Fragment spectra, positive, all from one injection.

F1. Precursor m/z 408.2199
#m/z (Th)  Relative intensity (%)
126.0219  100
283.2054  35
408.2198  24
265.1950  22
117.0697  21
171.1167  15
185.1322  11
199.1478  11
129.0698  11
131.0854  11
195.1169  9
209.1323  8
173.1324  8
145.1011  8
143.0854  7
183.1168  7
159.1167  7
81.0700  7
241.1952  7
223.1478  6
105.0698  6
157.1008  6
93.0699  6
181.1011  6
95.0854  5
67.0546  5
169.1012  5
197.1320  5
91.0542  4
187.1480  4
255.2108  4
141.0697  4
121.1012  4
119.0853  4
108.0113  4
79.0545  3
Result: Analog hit: FA 20:5 amide of taurine | [M+H]+ | delta -2.0157 | -H2. 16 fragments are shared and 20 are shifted. Likely C22H33NO4S, observed as [M+H]+. Probably two fewer hydrogens (one more ring or double bond); the site is not known. The link is tentative. Eluted at 5.2 min.
Assigned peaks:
79.0545 C6H7+
81.0700 C6H9+
91.0542 C7H7+
93.0699 C7H9+
95.0854 C7H11+
105.0698 C8H9+
117.0697 C9H9+
119.0853 C9H11+
121.1012 C9H13+
126.0219 C2H8NO3S+
129.0698 C10H9+
131.0854 C10H11+
141.0697 C11H9+
143.0854 C11H11+
145.1011 C11H13+
157.1008 C12H13+
159.1167 C12H15+
169.1012 C13H13+
171.1167 C13H15+
173.1324 C13H17+
181.1011 C14H13+
183.1168 C14H15+
185.1322 C14H17+
187.1480 C14H19+
195.1169 C15H15+
197.1320 C15H17+
199.1478 C15H19+
209.1323 C16H17+
223.1478 C17H19+
241.1952 C18H25+
265.1950 C20H25+
283.2054 C20H27O+
408.2198 C22H34NO4S+ precursor

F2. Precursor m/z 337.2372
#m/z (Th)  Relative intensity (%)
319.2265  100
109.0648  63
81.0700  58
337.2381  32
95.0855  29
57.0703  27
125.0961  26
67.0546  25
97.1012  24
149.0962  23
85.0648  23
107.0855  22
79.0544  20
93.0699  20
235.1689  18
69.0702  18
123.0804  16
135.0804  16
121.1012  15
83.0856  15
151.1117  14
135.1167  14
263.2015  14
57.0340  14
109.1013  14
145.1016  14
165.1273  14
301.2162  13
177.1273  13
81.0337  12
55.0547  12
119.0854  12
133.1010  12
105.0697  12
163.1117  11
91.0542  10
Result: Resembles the [M+H-H2O]+ spectrum of FA 18:3;O2 (m/z 293.2111); the precursor differs by +C2H4O. 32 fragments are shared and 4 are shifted. That gives C20H33O4+. The link is tentative. Eluted at 5.2 min.
Assigned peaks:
55.0547 C4H7+
57.0340 C3H5O+
67.0546 C5H7+
69.0702 C5H9+
79.0544 C6H7+
81.0337 C5H5O+
81.0700 C6H9+
83.0856 C6H11+
85.0648 C5H9O+
91.0542 C7H7+
93.0699 C7H9+
95.0855 C7H11+
97.1012 C7H13+
105.0697 C8H9+
107.0855 C8H11+
109.0648 C7H9O+
109.1013 C8H13+
119.0854 C9H11+
121.1012 C9H13+
123.0804 C8H11O+
125.0961 C8H13O+
133.1010 C10H13+
135.0804 C9H11O+
135.1167 C10H15+
145.1016 C11H13+
149.0962 C10H13O+
151.1117 C10H15O+
163.1117 C11H15O+
165.1273 C11H17O+
177.1273 C12H17O+
319.2265 C20H31O3+ (H2O lost)
337.2381 C20H33O4+ precursor

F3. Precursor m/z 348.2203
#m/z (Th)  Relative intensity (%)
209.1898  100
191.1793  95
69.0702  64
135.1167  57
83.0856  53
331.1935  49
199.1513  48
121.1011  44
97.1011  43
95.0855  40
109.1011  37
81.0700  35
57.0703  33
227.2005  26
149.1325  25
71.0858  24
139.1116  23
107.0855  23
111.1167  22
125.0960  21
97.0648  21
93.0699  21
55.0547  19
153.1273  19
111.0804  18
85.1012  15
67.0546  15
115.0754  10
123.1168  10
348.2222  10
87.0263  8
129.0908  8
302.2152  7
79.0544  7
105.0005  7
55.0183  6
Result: The ion is C17H34NO4S+. Eluted at 5.2 min.
Assigned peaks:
55.0183 C3H3O+
55.0547 C4H7+
57.0703 C4H9+
67.0546 C5H7+
69.0702 C5H9+
71.0858 C5H11+
79.0544 C6H7+
81.0700 C6H9+
83.0856 C6H11+
85.1012 C6H13+
87.0263 C4H7S+
93.0699 C7H9+
95.0855 C7H11+
97.0648 C6H9O+
97.1011 C7H13+
105.0005 C3H5O2S+
107.0855 C8H11+
109.1011 C8H13+
111.0804 C7H11O+
111.1167 C8H15+
115.0754 C6H11O2+
121.1011 C9H13+
123.1168 C9H15+
125.0960 C8H13O+
129.0908 C7H13O2+
135.1167 C10H15+
139.1116 C9H15O+
149.1325 C11H17+
153.1273 C10H17O+
191.1793 C14H23+
199.1513 C12H23S+
209.1898 C14H25O+
227.2005 C14H27O2+
302.2152 C16H32NO2S+ (CH2O2 lost)
331.1935 C17H31O4S+ (NH3 lost)
348.2222 C17H34NO4S+ precursor

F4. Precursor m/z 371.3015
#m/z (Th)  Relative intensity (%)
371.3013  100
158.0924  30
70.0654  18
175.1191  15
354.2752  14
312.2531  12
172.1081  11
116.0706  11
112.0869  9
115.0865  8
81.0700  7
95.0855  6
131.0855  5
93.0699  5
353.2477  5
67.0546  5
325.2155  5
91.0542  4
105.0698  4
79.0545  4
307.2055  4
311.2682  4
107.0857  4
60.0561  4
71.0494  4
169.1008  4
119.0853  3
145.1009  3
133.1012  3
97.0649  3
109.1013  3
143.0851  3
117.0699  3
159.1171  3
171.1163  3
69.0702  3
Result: C19H38N4O3, [M+H]+, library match (level 2). SMILES CCCCCCCCCCCCC(=O)NC(CCCN=C(N)N)C(=O)O Branching and double-bond position are not determined by this spectrum. Eluted at 5.3 min.
Assigned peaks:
67.0546 C5H7+
69.0702 C5H9+
70.0654 C4H8N+
71.0494 C4H7O+
79.0545 C6H7+
81.0700 C6H9+
91.0542 C7H7+
93.0699 C7H9+
95.0855 C7H11+
105.0698 C8H9+
107.0857 C8H11+
109.1013 C8H13+
112.0869 C5H10N3+
115.0865 C5H11N2O+
116.0706 C5H10NO2+
117.0699 C9H9+
119.0853 C9H11+
131.0855 C10H11+
143.0851 C11H11+
145.1009 C11H13+
158.0924 C6H12N3O2+
169.1008 C13H13+
171.1163 C13H15+
175.1191 C6H15N4O2+
311.2682 C18H35N2O2+ (CH4N2O lost)
312.2531 C18H34NO3+ (CH5N3 lost)
354.2752 C19H36N3O3+ (NH3 lost)
371.3013 C19H39N4O3+ precursor

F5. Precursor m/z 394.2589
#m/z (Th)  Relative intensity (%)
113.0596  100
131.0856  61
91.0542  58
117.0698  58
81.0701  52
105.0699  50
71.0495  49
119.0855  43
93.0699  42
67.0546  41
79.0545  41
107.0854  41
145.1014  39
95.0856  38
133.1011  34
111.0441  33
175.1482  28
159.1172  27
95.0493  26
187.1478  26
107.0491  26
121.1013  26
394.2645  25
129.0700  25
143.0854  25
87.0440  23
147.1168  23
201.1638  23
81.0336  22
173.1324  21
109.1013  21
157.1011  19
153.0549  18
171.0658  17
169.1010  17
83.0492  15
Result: The ion is C22H36NO5+. Eluted at 5.3 min.
Assigned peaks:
67.0546 C5H7+
71.0495 C4H7O+
79.0545 C6H7+
81.0336 C5H5O+
81.0701 C6H9+
83.0492 C5H7O+
87.0440 C4H7O2+
91.0542 C7H7+
93.0699 C7H9+
95.0493 C6H7O+
95.0856 C7H11+
105.0699 C8H9+
107.0491 C7H7O+
107.0854 C8H11+
109.1013 C8H13+
111.0441 C6H7O2+
113.0596 C6H9O2+
117.0698 C9H9+
119.0855 C9H11+
121.1013 C9H13+
129.0700 C10H9+
131.0856 C10H11+
133.1011 C10H13+
143.0854 C11H11+
145.1014 C11H13+
147.1168 C11H15+
153.0549 C8H9O3+
157.1011 C12H13+
159.1172 C12H15+
169.1010 C13H13+
171.0658 C8H11O4+
173.1324 C13H17+
175.1482 C13H19+
187.1478 C14H19+
201.1638 C15H21+

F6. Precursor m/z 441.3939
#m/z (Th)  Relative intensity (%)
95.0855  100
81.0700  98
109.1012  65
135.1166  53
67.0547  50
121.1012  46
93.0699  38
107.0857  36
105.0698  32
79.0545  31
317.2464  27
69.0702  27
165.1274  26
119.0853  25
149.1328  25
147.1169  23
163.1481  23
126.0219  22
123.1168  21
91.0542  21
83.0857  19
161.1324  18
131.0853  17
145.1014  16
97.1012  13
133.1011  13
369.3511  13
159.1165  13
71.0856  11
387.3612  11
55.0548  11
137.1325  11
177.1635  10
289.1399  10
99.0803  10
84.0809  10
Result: Likely formula C27H52O4 ([M+H]+, ion C27H53O4+). Eluted at 5.3 min.
Assigned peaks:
55.0548 C4H7+
67.0547 C5H7+
69.0702 C5H9+
71.0856 C5H11+
79.0545 C6H7+
81.0700 C6H9+
83.0857 C6H11+
91.0542 C7H7+
93.0699 C7H9+
95.0855 C7H11+
97.1012 C7H13+
99.0803 C6H11O+
105.0698 C8H9+
107.0857 C8H11+
109.1012 C8H13+
119.0853 C9H11+
121.1012 C9H13+
123.1168 C9H15+
131.0853 C10H11+
133.1011 C10H13+
135.1166 C10H15+
137.1325 C10H17+
145.1014 C11H13+
147.1169 C11H15+
149.1328 C11H17+
159.1165 C12H15+
161.1324 C12H17+
163.1481 C12H19+
165.1274 C11H17O+
177.1635 C13H21+
369.3511 C27H45+ (H8O4 lost)
387.3612 C27H47O+ (3 H2O lost)

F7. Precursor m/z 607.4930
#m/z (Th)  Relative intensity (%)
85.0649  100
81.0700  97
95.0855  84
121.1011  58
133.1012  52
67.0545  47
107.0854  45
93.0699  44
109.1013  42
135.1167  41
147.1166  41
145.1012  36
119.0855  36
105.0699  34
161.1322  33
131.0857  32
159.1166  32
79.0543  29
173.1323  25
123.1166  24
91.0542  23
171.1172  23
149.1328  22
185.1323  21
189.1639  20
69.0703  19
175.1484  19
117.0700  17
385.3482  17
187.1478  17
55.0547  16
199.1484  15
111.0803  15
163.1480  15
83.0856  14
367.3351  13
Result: Formula only (level 4): C37H66O6, [M+H]+. Eluted at 5.3 min.
Assigned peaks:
55.0547 C4H7+
67.0545 C5H7+
69.0703 C5H9+
79.0543 C6H7+
81.0700 C6H9+
83.0856 C6H11+
85.0649 C5H9O+
91.0542 C7H7+
93.0699 C7H9+
95.0855 C7H11+
105.0699 C8H9+
107.0854 C8H11+
109.1013 C8H13+
111.0803 C7H11O+
117.0700 C9H9+
119.0855 C9H11+
121.1011 C9H13+
123.1166 C9H15+
131.0857 C10H11+
133.1012 C10H13+
135.1167 C10H15+
145.1012 C11H13+
147.1166 C11H15+
149.1328 C11H17+
159.1166 C12H15+
161.1322 C12H17+
163.1480 C12H19+
171.1172 C13H15+
173.1323 C13H17+
175.1484 C13H19+
185.1323 C14H17+
187.1478 C14H19+
189.1639 C14H21+
199.1484 C15H19+

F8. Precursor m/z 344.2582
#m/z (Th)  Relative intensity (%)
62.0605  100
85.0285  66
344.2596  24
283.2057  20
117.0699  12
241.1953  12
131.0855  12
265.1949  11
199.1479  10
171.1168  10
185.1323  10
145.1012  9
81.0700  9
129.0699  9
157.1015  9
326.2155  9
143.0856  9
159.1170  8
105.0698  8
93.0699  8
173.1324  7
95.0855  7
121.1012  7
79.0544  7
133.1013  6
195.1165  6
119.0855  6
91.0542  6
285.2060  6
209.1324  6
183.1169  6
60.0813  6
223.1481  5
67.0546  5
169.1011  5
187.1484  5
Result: N-acylethanolamine; NAE 20:6; C22H33NO2; [M+H]+. Double-bond position and branching are not determined. Eluted at 5.3 min.
Assigned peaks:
62.0605 C2H8NO+
67.0546 C5H7+
79.0544 C6H7+
81.0700 C6H9+
85.0285 C4H5O2+
91.0542 C7H7+
93.0699 C7H9+
95.0855 C7H11+
105.0698 C8H9+
117.0699 C9H9+
119.0855 C9H11+
121.1012 C9H13+
129.0699 C10H9+
131.0855 C10H11+
133.1013 C10H13+
143.0856 C11H11+
145.1012 C11H13+
157.1015 C12H13+
159.1170 C12H15+
169.1011 C13H13+
171.1168 C13H15+
173.1324 C13H17+
183.1169 C14H15+
185.1323 C14H17+
187.1484 C14H19+
199.1479 C15H19+
241.1953 C18H25+
265.1949 C20H25+ (C2H9NO2 lost)
283.2057 C20H27O+ (C2H7NO lost)
344.2596 C22H34NO2+ precursor

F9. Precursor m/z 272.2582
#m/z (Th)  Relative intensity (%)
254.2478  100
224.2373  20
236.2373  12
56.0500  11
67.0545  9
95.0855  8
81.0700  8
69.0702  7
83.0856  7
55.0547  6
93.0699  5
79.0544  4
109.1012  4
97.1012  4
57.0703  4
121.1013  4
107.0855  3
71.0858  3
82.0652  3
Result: Level 3: related to SPB 17:1;O2, with -CH2 (-14.0157 Da). (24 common, 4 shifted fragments) Ion C16H34NO2+, neutral C16H33NO2. Probably one CH2 fewer (demethylated form or lower homolog); the site is not known. The scaffold is a hypothesis. Eluted at 5.3 min.
Assigned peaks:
55.0547 C4H7+
56.0500 C3H6N+
57.0703 C4H9+
67.0545 C5H7+
69.0702 C5H9+
71.0858 C5H11+
79.0544 C6H7+
81.0700 C6H9+
82.0652 C5H8N+
83.0856 C6H11+
93.0699 C7H9+
95.0855 C7H11+
97.1012 C7H13+
107.0855 C8H11+
109.1012 C8H13+
121.1013 C9H13+
224.2373 C15H30N+ (CH4O2 lost)
236.2373 C16H30N+ (2 H2O lost)
254.2478 C16H32NO+ (H2O lost)

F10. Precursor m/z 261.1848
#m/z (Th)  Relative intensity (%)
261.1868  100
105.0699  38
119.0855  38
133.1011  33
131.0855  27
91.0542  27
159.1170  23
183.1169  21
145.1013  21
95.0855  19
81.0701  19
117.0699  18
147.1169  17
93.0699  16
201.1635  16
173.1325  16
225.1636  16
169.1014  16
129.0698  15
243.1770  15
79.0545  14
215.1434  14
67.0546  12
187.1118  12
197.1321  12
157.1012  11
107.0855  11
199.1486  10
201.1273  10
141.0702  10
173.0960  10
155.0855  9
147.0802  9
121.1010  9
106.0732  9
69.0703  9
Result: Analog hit: FA 20:4;O | [M+H-H2O]+ | delta -42.0470 | -C3H6. 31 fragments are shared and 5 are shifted. Ion formula C17H25O2+. The formula is firmer than the structure. Eluted at 5.3 min.
Assigned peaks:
67.0546 C5H7+
69.0703 C5H9+
79.0545 C6H7+
81.0701 C6H9+
91.0542 C7H7+
93.0699 C7H9+
95.0855 C7H11+
105.0699 C8H9+
107.0855 C8H11+
117.0699 C9H9+
119.0855 C9H11+
121.1010 C9H13+
129.0698 C10H9+
131.0855 C10H11+
133.1011 C10H13+
141.0702 C11H9+
145.1013 C11H13+
147.1169 C11H15+
157.1012 C12H13+
159.1170 C12H15+
173.0960 C12H13O+ (C5H12O lost)
173.1325 C13H17+ (C4H8O2 lost)
183.1169 C14H15+ (C3H10O2 lost)
187.1118 C13H15O+ (C4H10O lost)
197.1321 C15H17+ (C2H8O2 lost)
201.1273 C14H17O+ (C3H8O lost)
201.1635 C15H21+ (C2H4O2 lost)
215.1434 C15H19O+ (C2H6O lost)
225.1636 C17H21+ (2 H2O lost)
261.1868 C17H25O2+ precursor

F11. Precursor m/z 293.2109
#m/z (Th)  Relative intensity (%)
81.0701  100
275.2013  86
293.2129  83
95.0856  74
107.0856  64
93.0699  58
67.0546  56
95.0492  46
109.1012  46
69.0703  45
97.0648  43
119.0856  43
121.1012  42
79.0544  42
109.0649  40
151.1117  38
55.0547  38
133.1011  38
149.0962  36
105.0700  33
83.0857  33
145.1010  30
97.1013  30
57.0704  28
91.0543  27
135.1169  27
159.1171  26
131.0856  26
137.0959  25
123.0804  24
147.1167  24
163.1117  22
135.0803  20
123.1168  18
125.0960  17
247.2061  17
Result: Unknown. Eluted at 5.4 min.

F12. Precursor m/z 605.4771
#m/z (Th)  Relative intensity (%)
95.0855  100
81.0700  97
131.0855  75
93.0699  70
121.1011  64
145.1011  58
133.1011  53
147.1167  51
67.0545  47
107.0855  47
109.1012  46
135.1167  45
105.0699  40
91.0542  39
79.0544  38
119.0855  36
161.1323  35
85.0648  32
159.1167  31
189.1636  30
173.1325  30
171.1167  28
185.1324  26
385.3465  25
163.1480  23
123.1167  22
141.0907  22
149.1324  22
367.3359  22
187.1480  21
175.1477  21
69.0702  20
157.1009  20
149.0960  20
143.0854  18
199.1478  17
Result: Ion formula probably C37H65O6+. Eluted at 5.4 min.
Assigned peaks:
67.0545 C5H7+
69.0702 C5H9+
79.0544 C6H7+
81.0700 C6H9+
85.0648 C5H9O+
91.0542 C7H7+
93.0699 C7H9+
95.0855 C7H11+
105.0699 C8H9+
107.0855 C8H11+
109.1012 C8H13+
119.0855 C9H11+
121.1011 C9H13+
123.1167 C9H15+
131.0855 C10H11+
133.1011 C10H13+
135.1167 C10H15+
141.0907 C8H13O2+
143.0854 C11H11+
145.1011 C11H13+
147.1167 C11H15+
149.0960 C10H13O+
149.1324 C11H17+
157.1009 C12H13+
159.1167 C12H15+
161.1323 C12H17+
163.1480 C12H19+
171.1167 C13H15+
173.1325 C13H17+
175.1477 C13H19+
185.1324 C14H17+
187.1480 C14H19+
189.1636 C14H21+
199.1478 C15H19+
367.3359 C27H43+
385.3465 C27H45O+

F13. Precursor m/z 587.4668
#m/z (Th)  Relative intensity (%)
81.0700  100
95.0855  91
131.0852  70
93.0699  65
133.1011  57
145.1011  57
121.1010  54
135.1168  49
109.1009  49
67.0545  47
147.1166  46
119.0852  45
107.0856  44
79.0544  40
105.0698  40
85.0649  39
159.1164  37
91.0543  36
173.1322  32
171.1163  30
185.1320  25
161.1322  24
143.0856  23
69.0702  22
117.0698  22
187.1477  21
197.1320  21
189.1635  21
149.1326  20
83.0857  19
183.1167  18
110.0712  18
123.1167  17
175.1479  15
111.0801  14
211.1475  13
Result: Formula only (level 4): ion C37H63O5+; adduct uncertain. Eluted at 5.4 min.
Assigned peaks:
67.0545 C5H7+
69.0702 C5H9+
79.0544 C6H7+
81.0700 C6H9+
83.0857 C6H11+
85.0649 C5H9O+
91.0543 C7H7+
93.0699 C7H9+
95.0855 C7H11+
105.0698 C8H9+
107.0856 C8H11+
109.1009 C8H13+
111.0801 C7H11O+
117.0698 C9H9+
119.0852 C9H11+
121.1010 C9H13+
123.1167 C9H15+
131.0852 C10H11+
133.1011 C10H13+
135.1168 C10H15+
143.0856 C11H11+
145.1011 C11H13+
147.1166 C11H15+
149.1326 C11H17+
159.1164 C12H15+
161.1322 C12H17+
171.1163 C13H15+
173.1322 C13H17+
175.1479 C13H19+
183.1167 C14H15+
185.1320 C14H17+
187.1477 C14H19+
189.1635 C14H21+
197.1320 C15H17+
211.1475 C16H19+

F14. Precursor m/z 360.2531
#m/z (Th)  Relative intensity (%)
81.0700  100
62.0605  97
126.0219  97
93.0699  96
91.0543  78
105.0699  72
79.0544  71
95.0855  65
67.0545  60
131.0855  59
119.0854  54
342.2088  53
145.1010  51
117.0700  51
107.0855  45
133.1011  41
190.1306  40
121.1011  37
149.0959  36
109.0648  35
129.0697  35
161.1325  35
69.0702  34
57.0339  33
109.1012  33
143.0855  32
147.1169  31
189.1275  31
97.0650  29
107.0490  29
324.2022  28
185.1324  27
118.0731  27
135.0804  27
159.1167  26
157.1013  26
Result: The ion is C22H34NO3+. Eluted at 5.5 min.
Assigned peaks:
57.0339 C3H5O+
62.0605 C2H8NO+
67.0545 C5H7+
69.0702 C5H9+
79.0544 C6H7+
81.0700 C6H9+
91.0543 C7H7+
93.0699 C7H9+
95.0855 C7H11+
97.0650 C6H9O+
105.0699 C8H9+
107.0490 C7H7O+
107.0855 C8H11+
109.0648 C7H9O+
109.1012 C8H13+
117.0700 C9H9+
119.0854 C9H11+
121.1011 C9H13+
129.0697 C10H9+
131.0855 C10H11+
133.1011 C10H13+
135.0804 C9H11O+
143.0855 C11H11+
145.1010 C11H13+
147.1169 C11H15+
149.0959 C10H13O+
157.1013 C12H13+
159.1167 C12H15+
161.1325 C12H17+
185.1324 C14H17+
189.1275 C13H17O+

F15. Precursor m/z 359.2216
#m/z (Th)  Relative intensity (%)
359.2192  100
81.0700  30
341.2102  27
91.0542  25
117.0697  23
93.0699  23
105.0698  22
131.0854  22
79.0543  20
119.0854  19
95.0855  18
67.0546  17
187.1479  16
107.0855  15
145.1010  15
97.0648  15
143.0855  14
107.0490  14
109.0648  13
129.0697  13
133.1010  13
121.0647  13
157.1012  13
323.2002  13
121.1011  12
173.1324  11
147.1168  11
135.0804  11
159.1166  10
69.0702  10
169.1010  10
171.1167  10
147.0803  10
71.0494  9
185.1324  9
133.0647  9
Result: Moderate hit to Canrenoic acid, CC12CCC(=O)C=C1C=CC1C2CCC2(C)C1CCC2(O)CCC(=O)O; C22H30O4 as [M+H]+. The formula is firmer than the structure. Eluted at 5.5 min.
Assigned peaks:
67.0546 C5H7+
79.0543 C6H7+
81.0700 C6H9+
91.0542 C7H7+
93.0699 C7H9+
95.0855 C7H11+
97.0648 C6H9O+
105.0698 C8H9+
107.0490 C7H7O+
107.0855 C8H11+
109.0648 C7H9O+
117.0697 C9H9+
119.0854 C9H11+
121.0647 C8H9O+
121.1011 C9H13+
129.0697 C10H9+
131.0854 C10H11+
133.0647 C9H9O+
133.1010 C10H13+
135.0804 C9H11O+
143.0855 C11H11+
145.1010 C11H13+
147.0803 C10H11O+
147.1168 C11H15+
157.1012 C12H13+
159.1166 C12H15+
169.1010 C13H13+
171.1167 C13H15+
185.1324 C14H17+
359.2192 C22H31O4+ precursor

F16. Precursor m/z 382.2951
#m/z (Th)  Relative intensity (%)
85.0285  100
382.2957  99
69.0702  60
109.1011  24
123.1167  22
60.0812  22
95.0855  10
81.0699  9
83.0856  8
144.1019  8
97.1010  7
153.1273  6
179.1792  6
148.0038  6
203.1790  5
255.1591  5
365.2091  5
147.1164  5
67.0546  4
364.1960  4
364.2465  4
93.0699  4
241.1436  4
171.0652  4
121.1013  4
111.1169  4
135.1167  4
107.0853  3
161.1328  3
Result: The ion is C22H40NO4+. Eluted at 5.5 min.
Assigned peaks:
60.0812 C3H10N+
67.0546 C5H7+
69.0702 C5H9+
81.0699 C6H9+
83.0856 C6H11+
85.0285 C4H5O2+
95.0855 C7H11+
97.1010 C7H13+
109.1011 C8H13+
123.1167 C9H15+
144.1019 C7H14NO2+
147.1164 C11H15+
153.1273 C10H17O+
179.1792 C13H23+
203.1790 C15H23+
255.1591 C14H23O4+
382.2957 C22H40NO4+ precursor

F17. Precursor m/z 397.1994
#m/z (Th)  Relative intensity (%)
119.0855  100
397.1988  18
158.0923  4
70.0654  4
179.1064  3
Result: The ion is C24H29O5+. Eluted at 5.6 min.
Assigned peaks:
119.0855 C9H11+
397.1988 C24H29O5+ precursor
Candidates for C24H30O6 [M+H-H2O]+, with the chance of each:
Dimethyldibenzylidene sorbitol, Cc1ccc(C2OC3COC(c4ccc(C)c(C)c4)OC3C(C(O)CO)O2)cc1C, p=0.21
Cc1ccc(C)c(C2OC3COC(c4cc(C)ccc4C)OC3C(C(O)CO)O2)c1, p=0.07
other, p=0.72

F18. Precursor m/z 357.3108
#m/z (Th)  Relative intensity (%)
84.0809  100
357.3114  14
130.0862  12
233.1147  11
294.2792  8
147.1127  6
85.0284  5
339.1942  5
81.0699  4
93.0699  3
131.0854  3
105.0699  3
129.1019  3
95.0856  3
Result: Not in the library, but it fragments like Lys-C13:0 (CCCCCCCCCCCCC(=O)NC(CCCCN)C(=O)O) offset by +14.0157 = +CH2. (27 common, 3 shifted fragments) So [M+H]+ of C20H40N2O3. The link is tentative. Eluted at 5.6 min.
Assigned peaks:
81.0699 C6H9+
84.0809 C5H10N+
85.0284 C4H5O2+
93.0699 C7H9+
95.0856 C7H11+
105.0699 C8H9+
129.1019 C6H13N2O+
130.0862 C6H12NO2+
131.0854 C10H11+
147.1127 C6H15N2O2+
294.2792 C19H36NO+ (CH5NO2 lost)
357.3114 C20H41N2O3+ precursor

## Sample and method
Source given for the study: environmental samples
Mass spectrometer: Q Exactive
Study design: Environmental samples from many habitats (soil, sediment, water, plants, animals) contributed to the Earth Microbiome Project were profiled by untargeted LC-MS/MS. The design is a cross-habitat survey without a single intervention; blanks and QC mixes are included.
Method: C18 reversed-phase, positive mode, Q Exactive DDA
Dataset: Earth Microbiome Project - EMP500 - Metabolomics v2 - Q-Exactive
